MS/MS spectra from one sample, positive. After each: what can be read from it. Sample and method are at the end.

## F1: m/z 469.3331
strong (>30%): 95.086 [C7H11+] 119.086 [C9H11+] 201.164 [C15H21+] 187.148 [C14H19+] 121.101 [C9H13+] 109.102 [C8H13+] 133.101 [C10H13+] 189.163 [C14H21+] 159.117 [C12H15+] 199.149 [C15H19+] 145.101 [C11H13+] 173.132 [C13H17+] 81.070 [C6H9+] 107.086 [C8H11+]
The ion is C30H45O4+. Class: Prenol lipids. Confidence 1.00. tR 4.1 min.

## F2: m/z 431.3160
strong (>30%): 413.305 [C27H41O3+ (H2O lost)] 414.309
medium (5-30%): 95.086 [C7H11+] 159.117 [C12H15+] 145.101 [C11H13+] 213.164 [C16H21+] 107.086 [C8H11+] 227.180 [C17H23+] 147.117 [C11H15+] 199.148 [C15H19+] 81.070 [C6H9+] 255.211 [C19H27+] 431.319 [C27H43O4+ (precursor)] 241.195 [C18H25+]
The ion is C27H43O4+. Class: Steroids and steroid derivatives. Confidence 1.00. tR 3.9 min.

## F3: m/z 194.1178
strong (>30%): 194.118 [C11H16NO2+ (precursor)] 135.044 [C8H7O2+ (C3H9N lost)]
medium (5-30%): 58.066 [C3H8N+]
weak (<5%): 136.048 138.066 121.101 [C9H13+ (C2H3NO2 lost)] 133.101 [C10H13+ (CH3NO2 lost)] 135.117 [C10H15+ (CHNO2 lost)] 109.959 107.960 89.060 137.096 111.969 109.101
The ion is C11H16NO2+. Confidence 1.00. tR 3.4 min.
Candidates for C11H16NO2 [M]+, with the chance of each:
  (4-carboxyphenyl)methyl-trimethylazanium, C[N+](C)(C)Cc1ccc(C(=O)O)cc1, p=0.30
  not listed, p=0.70

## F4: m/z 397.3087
strong (>30%): 397.311 [C27H41O2+ (precursor)] 109.101 [C8H13+] 95.086 [C7H11+] 379.298 [C27H39O+ (H2O lost)] 81.070 [C6H9+]
medium (5-30%): 69.070 [C5H9+] 332.222 97.101 [C7H13+] 108.048 83.086 [C6H11+] 147.117 [C11H15+] 363.220 107.086 [C8H11+] 151.075 [C9H11O2+]
The ion is C27H41O2+. Confidence 1.00. tR 3.7 min.

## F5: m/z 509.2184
strong (>30%): 411.251 [C24H36NaO4+ (H2O4S lost)] 429.261 [C24H38NaO5+ (SO3 lost)] 412.254
medium (5-30%): 99.081 [C6H11O+] 100.076 81.070 [C6H9+] 430.266 109.101 [C8H13+] 95.086 [C7H11+] 121.101 [C9H13+] 107.086 [C8H11+] 119.086 [C9H11+] 269.190 159.117 [C12H15+]
Ion C24H38NaO8S+, likely [M+Na]+ of C24H38O8S; structure open. Class: Steroids and steroid derivatives. Confidence 0.91. tR 3.7 min.
Candidates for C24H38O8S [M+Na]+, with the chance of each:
  CC(CCC(=O)O)C1CCC2C3C(O)CC4CC(OS(=O)(=O)O)CCC4(C)C3CC(=O)C12C (in silico), p=0.13
  CC(CCC(=O)O)C1CCC2C3C(OS(=O)(=O)O)CC4CC(=O)CCC4(C)C3CC(O)C12C, p=0.13
  CC(CCC(=O)O)C1CCC2C3C(=O)CC4CC(O)CCC4(C)C3CC(OS(=O)(=O)O)C12C (in silico), p=0.03
  not listed, p=0.71

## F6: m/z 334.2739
strong (>30%): 334.274 [C21H36NO2+ (precursor)] 91.054 [C7H7+]
medium (5-30%): 242.212 [C14H28NO2+ (C7H8 lost)] 58.066 [C3H8N+]
weak (<5%): 243.215 92.058
Ion C21H36NO2+, likely [M]+ of C21H36NO2; structure open. Class: Benzene and substituted derivatives. Confidence 0.98. tR 3.8 min.
Candidates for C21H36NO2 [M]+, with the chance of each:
  C[N+](C)(CCCCCCCCCCCC(=O)O)Cc1ccccc1 (in silico), p=0.20
  not listed, p=0.80

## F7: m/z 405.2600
strong (>30%): 387.253 [C24H35O4+ (H2O lost)] 91.054 [C7H7+] 351.232 [C24H31O2+ (3 H2O lost)] 369.243 [C24H33O3+ (2 H2O lost)] 314.269
medium (5-30%): 333.221 [C24H29O+ (H8O4 lost)] 388.256 352.235 405.266 [C24H37O5+ (precursor)] 58.066 370.245 323.236 [C23H31O+ (CH6O4 lost)] 95.086 [C7H11+] 341.246 [C23H33O2+ (CH2O2 + H2O lost)]
Ion C24H37O5+, likely [M+H]+ of C24H36O5; structure open. Class: Steroids and steroid derivatives. Confidence 0.91. tR 3.8 min.
Candidates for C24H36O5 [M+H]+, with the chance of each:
  2beta,3beta-Dihydroxy-6-oxo-5alpha-chol-7-en-24-oic acid, CC(CCC(=O)O)C1CCC2C3=CC(=O)C4CC(O)C(O)CC4(C)C3CCC21C, p=0.09
  3alpha,12alpha-Dihydroxy-6-oxo-5beta-chol-7-en-24-oic Acid, CC(CCC(=O)O)C1CCC2C3=CC(=O)C4CC(O)CCC4(C)C3CC(O)C21C, p=0.04
  not listed, p=0.87

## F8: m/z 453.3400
strong (>30%): 201.164 [C15H21+] 205.159 [C14H21O+] 407.331 [C29H43O+ (CH2O2 lost)] 119.086 [C9H11+] 187.148 [C14H19+] 95.086 [C7H11+] 173.133 [C13H17+] 189.164 [C14H21+] 177.164 [C13H21+] 159.117 [C12H15+] 121.101 [C9H13+] 109.101 [C8H13+] 203.180 [C15H23+] 145.101 [C11H13+]
The ion is C30H45O3+. Class: Prenol lipids. Confidence 1.00. tR 3.9 min.

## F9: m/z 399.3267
strong (>30%): 381.316 [C27H41O+ (H2O lost)] 109.101 [C8H13+] 382.319 95.086 [C7H11+]
medium (5-30%): 127.112 [C8H15O+] 81.070 [C6H9+] 145.101 [C11H13+] 159.117 [C12H15+] 107.086 [C8H11+] 399.333 133.101 [C10H13+] 147.117 [C11H15+] 317.208 213.164 [C16H21+]
The ion is C27H43O2+. Class: Steroids and steroid derivatives. Confidence 0.99. tR 3.8 min.

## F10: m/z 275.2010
strong (>30%): 275.201 [C18H27O2+ (precursor)] 81.070 [C6H9+] 105.070 [C8H9+] 133.101 [C10H13+] 119.086 [C9H11+] 147.116 [C11H15+] 69.070 [C5H9+] 169.104 229.126 95.086 [C7H11+] 257.157 161.133 [C12H17+]
medium (5-30%): 91.054 [C7H7+] 93.070 [C7H9+]
The ion is C18H27O2+. Class: Fatty Acyls. Confidence 1.00. tR 3.8 min.

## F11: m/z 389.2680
strong (>30%): 353.248 [C24H33O2+ (2 H2O lost)] 371.258 [C24H35O3+ (H2O lost)] 95.086 [C7H11+] 123.080 [C8H11O+] 389.269 [C24H37O4+ (precursor)]
medium (5-30%): 354.251 372.262 335.237 [C24H31O+ (3 H2O lost)] 211.149 [C16H19+] 81.070 [C6H9+] 107.086 [C8H11+] 157.101 [C12H13+] 145.101 [C11H13+] 197.132 [C15H17+]
The ion is C24H37O4+. Class: Steroids and steroid derivatives. Confidence 1.00. tR 3.1 min.

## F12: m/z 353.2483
strong (>30%): 353.247 [C24H33O2+ (precursor)] 211.149 [C16H19+] 335.238 [C24H31O+ (H2O lost)]
medium (5-30%): 253.160 [C18H21O+] 157.101 [C12H13+] 81.070 [C6H9+] 271.169 [C18H23O2+ (C6H10 lost)] 95.085 [C7H11+] 129.070 [C10H9+] 145.101 [C11H13+] 109.101 [C8H13+] 252.187 [C19H24+•] 197.133 [C15H17+] 121.101 [C9H13+]
The ion is C24H33O2+. Class: Steroids and steroid derivatives. Confidence 0.94. tR 3.6 min.

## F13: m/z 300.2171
strong (>30%): 163.148 [C12H19+] 81.070 [C6H9+] 93.070 [C7H9+] 283.172 107.085 [C8H11+] 95.086 [C7H11+] 121.101 [C9H13+]
medium (5-30%): 110.072 69.070 [C5H9+] 79.054 [C6H7+] 89.060 147.071 67.055 [C5H7+] 205.160 [C14H21O+ (C2H9NO3 lost)]
Ion C16H30NO4+, likely [M+NH4]+ of C16H26O4; structure open. Confidence 0.98. tR 4.2 min.

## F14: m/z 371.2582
strong (>30%): 353.248 [C24H33O2+ (H2O lost)] 335.237 [C24H31O+ (2 H2O lost)] 371.259 [C24H35O3+ (precursor)]
medium (5-30%): 354.251 159.117 [C12H15+] 157.101 [C12H13+] 336.240 133.101 [C10H13+] 119.086 [C9H11+] 211.148 [C16H19+] 229.159 [C16H21O+] 177.128 [C12H17O+] 147.117 [C11H15+] 145.101 [C11H13+]
The ion is C24H35O3+. Class: Steroids and steroid derivatives. Confidence 1.00. tR 4.2 min.

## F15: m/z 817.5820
strong (>30%): 355.264 [C24H35O2+] 373.274 [C24H37O3+]
medium (5-30%): 356.267 374.278 159.117 [C12H15+] 337.252 [C24H33O+] 391.285 [C24H39O4+] 161.133 [C12H17+] 199.148 [C15H19+] 213.164 [C16H21+] 147.117 [C11H15+]
weak (<5%): 133.101 [C10H13+] 105.070 [C8H9+] 173.132 [C13H17+]
The ion is C48H81O10+. Class: Steroids and steroid derivatives. Confidence 1.00. tR 4.1 min.
Candidates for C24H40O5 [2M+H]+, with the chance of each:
  cholic acid, CC(CCC(=O)O)C1CCC2C3C(O)CC4CC(O)CCC4(C)C3CC(O)C12C, p=0.30
  not listed, p=0.70

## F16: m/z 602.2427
strong (>30%): 148.004 486.265
medium (5-30%): 504.276 [C26H43NNaO5S+ (H2O4S lost)] 487.268 505.277
weak (<5%): 361.251 86.097 149.006 522.286
taurodeoxycholic acid 3-sulfate, CC(CCC(=O)NCCS(=O)(=O)O)C1CCC2C3CCC4CC(OS(=O)(=O)O)CCC4(C)C3CC(O)C12C or a close isomer (C26H45NO9S2, [M+Na]+). Class: Steroids and steroid derivatives. Confidence 0.98. tR 3.5 min.
Candidates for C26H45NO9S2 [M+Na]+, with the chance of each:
  taurodeoxycholic acid 3-sulfate, CC(CCC(=O)NCCS(=O)(=O)O)C1CCC2C3CCC4CC(OS(=O)(=O)O)CCC4(C)C3CC(O)C12C, p=0.35
  Taurochenodeoxycholic acid 3-sulfate, CC(CCC(=O)NCCS(=O)(=O)O)C1CCC2C3C(O)CC4CC(OS(=O)(=O)O)CCC4(C)C3CCC12C, p=0.08
  Taurochenodeoxycholic acid 7-sulfate, CC(CCC(=O)NCCS(=O)(=O)O)C1CCC2C3C(OS(=O)(=O)O)CC4CC(O)CCC4(C)C3CCC12C, p=0.05
  not listed, p=0.52

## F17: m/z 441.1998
strong (>30%): 177.055 [C10H9O3+ feruloyl acylium]
medium (5-30%): 265.154 [C14H21N2O3+ (*NCCCCNC(=O)C=Cc1ccc(O)c(OC)c1)] 145.028 [C9H5O2+] 178.058
weak (<5%): 266.158 248.128 [C14H18NO3+ (*CCCCNC(=O)C=Cc1ccc(O)c(OC)c1)] 70.065 441.195 72.081
[M+H]+, C24H28N2O6, COc1cc(C=CC(=O)NCCCCNC(=O)C=Cc2ccc(O)c(OC)c2)ccc1O, Diferuloyl putrescine [level 2]. Compound class: Phenols. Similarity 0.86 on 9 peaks. tR 3.2 min.

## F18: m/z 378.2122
strong (>30%): 227.128 [C12H19O4+] 209.117 191.107 [C12H15O2+] 163.112 [C11H15O+]
medium (5-30%): 181.122 [C11H17O2+] 343.176 [C17H27O7+ (H2O + NH3 lost)] 228.131 145.101 [C11H13+] 125.060 [C7H9O2+] 210.121 325.165 [C17H25O6+ (2 H2O + NH3 lost)] 167.107 [C10H15O2+] 173.096 [C12H13O+] 192.110
Ion C17H32NO8+, likely [M+NH4]+ of C17H28O8; structure open. Confidence 0.97. tR 3.1 min.

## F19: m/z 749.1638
strong (>30%): 171.011 [C7H7O3S+] 306.079 [C15H16NO4S+] 749.167 [C37H37N2O9S3+ (precursor)] 458.073 284.143 [C21H18N+]
medium (5-30%): 312.161 272.037 [C14H10NO3S+] 136.076 [C8H10NO+] 307.083 579.162 327.185 236.108 [C16H14NO+] 498.197 563.134
Neutral formula C37H36N2O9S3 ([M+H]+); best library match Acid Blue 9, SMILES CCN(Cc1cccc(S(=O)(=O)[O-])c1)c1ccc(C(=C2C=CC(=[N+](CC)Cc3cccc(S(=O)(=O)O)c3)C=C2)c2ccccc2S(=O)(=O)O)cc1. (Benzenoids / Benzene and substituted derivatives). tR 3.0 min.

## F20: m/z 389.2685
strong (>30%): 353.248 [C24H33O2+ (2 H2O lost)] 371.258 [C24H35O3+ (H2O lost)] 335.237 [C24H31O+ (3 H2O lost)] 389.270 [C24H37O4+ (precursor)]
medium (5-30%): 354.251 107.086 [C8H11+] 95.086 [C7H11+] 159.117 [C12H15+] 372.261 157.102 [C12H13+] 81.070 [C6H9+] 145.101 [C11H13+] 119.086 [C9H11+] 133.101 [C10H13+]
The ion is C24H37O4+. Class: Steroids and steroid derivatives. Confidence 1.00. tR 4.0 min.

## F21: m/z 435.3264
strong (>30%): 435.326 [C30H43O2+ (precursor)] 201.164 [C15H21+] 119.086 [C9H11+] 189.164 [C14H21+] 109.101 [C8H13+] 159.117 [C12H15+] 95.086 [C7H11+] 203.180 [C15H23+] 145.101 [C11H13+] 187.148 [C14H19+] 199.148 [C15H19+] 133.101 [C10H13+] 81.070 [C6H9+] 173.133 [C13H17+]
Best ion formula, uncertain: C30H43O2+. Another ion of the same compound would help confirm this. Confidence 0.65. tR 3.9 min.

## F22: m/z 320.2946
strong (>30%): 320.295 [C21H38NO+ (precursor)] 91.054 [C7H7+]
medium (5-30%): 228.232 [C14H30NO+ (C7H8 lost)] 58.066 [C3H8N+]
weak (<5%): 229.236 92.058 212.237
Ion C21H38NO+, likely [M]+ of C21H38NO; structure open. Class: Benzene and substituted derivatives. Confidence 0.95. tR 3.8 min.
Candidates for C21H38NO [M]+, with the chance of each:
  benzyl-(12-hydroxydodecyl)-dimethylazanium, C[N+](C)(CCCCCCCCCCCCO)Cc1ccccc1, p=0.48
  benzyl-(2-hydroxydodecyl)-dimethylazanium, CCCCCCCCCCC(O)C[N+](C)(C)Cc1ccccc1, p=0.12
  benzyl-(11-hydroxydodecyl)-dimethylazanium, CC(O)CCCCCCCCCC[N+](C)(C)Cc1ccccc1, p=0.10
  not listed, p=0.30

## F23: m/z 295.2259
strong (>30%): 277.216 [C18H29O2+ (H2O lost)] 97.101 [C7H13+] 125.096 [C8H13O+] 124.076 67.055 [C5H7+] 107.085 [C8H11+] 189.112 125.084 81.070 [C6H9+] 93.070 [C7H9+] 135.117 [C10H15+] 55.055 [C4H7+] 83.086 [C6H11+]
medium (5-30%): 109.101 [C8H13+]
The ion is C18H31O3+. Confidence 0.99. tR 3.2 min.

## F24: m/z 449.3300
strong (>30%): 99.081 [C6H11O+] 271.205 [C19H27O+] 81.070 [C6H9+] 159.117 [C12H15+] 395.294 [C27H39O2+ (3 H2O lost)] 107.085 [C8H11+] 253.196
medium (5-30%): 145.101 [C11H13+] 109.101 [C8H13+] 95.085 [C7H11+] 272.208 136.062 413.306 [C27H41O3+ (2 H2O lost)] 133.101 [C10H13+]
The ion is C27H45O5+. Confidence 0.99. tR 3.5 min.

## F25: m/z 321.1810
strong (>30%): 168.102 [C9H14NO2+] 150.091 [C9H12NO+] 178.086 [C10H12NO2+] 108.081 [C7H10N+] 126.091 [C7H12NO+] 275.175 [C16H23N2O2+ (CH2O2 lost)] 303.169 [C17H23N2O3+ (H2O lost)] 196.097 [C10H14NO3+]
medium (5-30%): 83.086 [C6H11+] 136.076 [C8H10NO+] 321.181 [C17H25N2O4+ (precursor)] 169.105 151.095 293.186 [C16H25N2O3+ (CO lost)]
Ion C17H25N2O4+, likely [M+H]+ of C17H24N2O4; structure open. Confidence 0.92. tR 3.1 min.

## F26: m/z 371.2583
strong (>30%): 353.248 [C24H33O2+ (H2O lost)] 371.259 [C24H35O3+ (precursor)] 95.086 [C7H11+] 335.237 [C24H31O+ (2 H2O lost)] 339.132 211.148 [C16H19+]
medium (5-30%): 354.251 229.159 [C16H21O+] 123.081 [C8H11O+] 133.101 [C10H13+] 261.185 [C17H25O2+] 225.164 [C17H21+] 159.117 [C12H15+] 119.086 [C9H11+]
The ion is C24H35O3+. Class: Steroids and steroid derivatives. Confidence 1.00. tR 3.6 min.

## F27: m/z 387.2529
strong (>30%): 369.243 [C24H33O3+ (H2O lost)] 351.232 [C24H31O2+ (2 H2O lost)] 387.253 [C24H35O4+ (precursor)] 253.196 [C19H25+] 333.222 [C24H29O+ (3 H2O lost)] 95.085 [C7H11+] 107.086 [C8H11+] 105.070 [C8H9+] 171.117 [C13H15+] 370.246 209.132 [C16H17+] 157.101 [C12H13+] 109.101 [C8H13+] 145.101 [C11H13+]
The ion is C24H35O4+. Class: Steroids and steroid derivatives. Confidence 1.00. tR 3.5 min.

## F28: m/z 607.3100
strong (>30%): 180.102 [C10H14NO2+] 166.086 [C9H12NO2+] 303.169 [C17H23N2O3+]
medium (5-30%): 291.170 [C16H23N2O3+] 305.149 [C16H21N2O4+] 287.139 [C16H19N2O3+] 148.076 [C9H10NO+] 124.076 [C7H10NO+] 181.106 304.172 167.090 301.153 273.160 [C16H21N2O2+]
weak (<5%): 292.175
Ion C33H43N4O7+, likely [M+H]+ of C33H42N4O7; structure open. Class: Tetrapyrroles and derivatives. Confidence 0.95. tR 3.8 min.

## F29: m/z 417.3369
strong (>30%): 399.326 [C27H43O2+ (H2O lost)] 381.316 [C27H41O+ (2 H2O lost)] 109.101 [C8H13+] 400.330
medium (5-30%): 145.101 [C11H13+] 159.117 [C12H15+] 81.070 [C6H9+] 382.319 255.211 [C19H27+] 417.337 [C27H45O3+ (precursor)] 107.086 [C8H11+] 95.086 [C7H11+] 147.117 [C11H15+] 213.164 [C16H21+]
The ion is C27H45O3+. Class: Steroids and steroid derivatives. Confidence 1.00. tR 3.9 min.

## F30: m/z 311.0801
strong (>30%): 311.080 [C12H15N4O4S+ (precursor)] 156.077 [C6H10N3O2+] 156.012 [C6H6NO2S+] 108.044 [C6H6NO+]
medium (5-30%): 245.103 [C12H13N4O2+ (H2O2S lost)] 92.050 [C6H6N+] 218.023 [C6H8N3O4S+ (C6H7N lost)] 155.069 157.081
weak (<5%): 157.015 68.050 154.061 [C6H8N3O2+] 230.080 246.106
C12H14N4O4S, seen as [M+H]+. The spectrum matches Sulfadimethoxine, COc1cc(NS(=O)(=O)c2ccc(N)cc2)nc(OC)n1 (MSI level 2). The isomer Sulfadoxine (COc1ncnc(NS(=O)(=O)c2ccc(N)cc2)c1OC) fits about as well. Class: Benzene and substituted derivatives. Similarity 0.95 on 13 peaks. tR 3.1 min.

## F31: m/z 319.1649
strong (>30%): 166.086 [C9H12NO2+] 148.076 [C9H10NO+] 194.081 [C10H12NO3+]
medium (5-30%): 273.160 [C16H21N2O2+ (CH2O2 lost)] 301.154 [C17H21N2O3+ (H2O lost)] 167.090 149.079 195.085 274.163 124.076 [C7H10NO+]
weak (<5%): 231.149 [C14H19N2O+ (C3H4O3 lost)] 176.071 259.144 319.165 [C17H23N2O4+ (precursor)]
The ion is C17H23N2O4+. Confidence 1.00. tR 3.0 min.

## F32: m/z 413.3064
strong (>30%): 413.306 [C27H41O3+ (precursor)] 159.117 [C12H15+] 81.070 [C6H9+]
medium (5-30%): 95.086 [C7H11+] 145.102 [C11H13+] 105.070 [C8H9+] 107.086 [C8H11+] 213.163 [C16H21+] 395.295 [C27H39O2+ (H2O lost)] 147.117 [C11H15+] 93.070 [C7H9+] 161.133 [C12H17+] 119.086 [C9H11+] 126.022
The ion is C27H41O3+. Class: Steroids and steroid derivatives. Confidence 1.00. tR 3.9 min.

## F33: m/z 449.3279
strong (>30%): 271.206 [C19H27O+] 395.296 [C27H39O2+ (3 H2O lost)] 413.305 [C27H41O3+ (2 H2O lost)] 273.221 [C19H29O+] 253.195 255.211 [C19H27+] 145.101 [C11H13+] 107.086 [C8H11+]
medium (5-30%): 159.117 [C12H15+] 95.086 [C7H11+] 396.299 414.309 272.209 133.101 [C10H13+]
The ion is C27H45O5+. Class: Steroids and steroid derivatives. Confidence 1.00. tR 4.0 min.
Candidates, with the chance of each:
  CC(CCC(O)C(C)C1C(O)CC2C3C(O)CC4CC(O)CCC4(C)C3CCC21C)C(=O)O as [M+H-H2O]+, p=0.17
  CC(CCC(O)C(C)C1CCC2C3C(O)CC4CC(O)CCC4(C)C3CC(O)C12C)C(=O)O as [M+H-H2O]+, p=0.09
  CC1CCC(C(C)C2CCC3C4C(O)CC5CC(O)CCC5(C)C4CC(O)C23C)OC1=O as [M+H]+, p=0.03
  CC(CCC(O)C(C)C(=O)O)C1C(O)CC2C3C(O)CC4CC(O)CCC4(C)C3CCC21C as [M+H-H2O]+, p=0.03
  not listed, p=0.68

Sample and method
Organism or sample type: Mus musculus
Instrument: Q Exactive
Preparation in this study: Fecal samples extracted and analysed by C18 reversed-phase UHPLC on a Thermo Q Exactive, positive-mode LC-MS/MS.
Sample: treatment: control (no sleep disruption); strain: C57BL/6N; material: feces; method: C18 RP UHPLC, Q Exactive, positive mode; latitude and longitude as deposited: 42.06 N, 87.67 W; medium: high-fat diet; time: day 4 of sleep disruption
Dataset: ONR MouseStudy
Keywords: Sleep Disruption
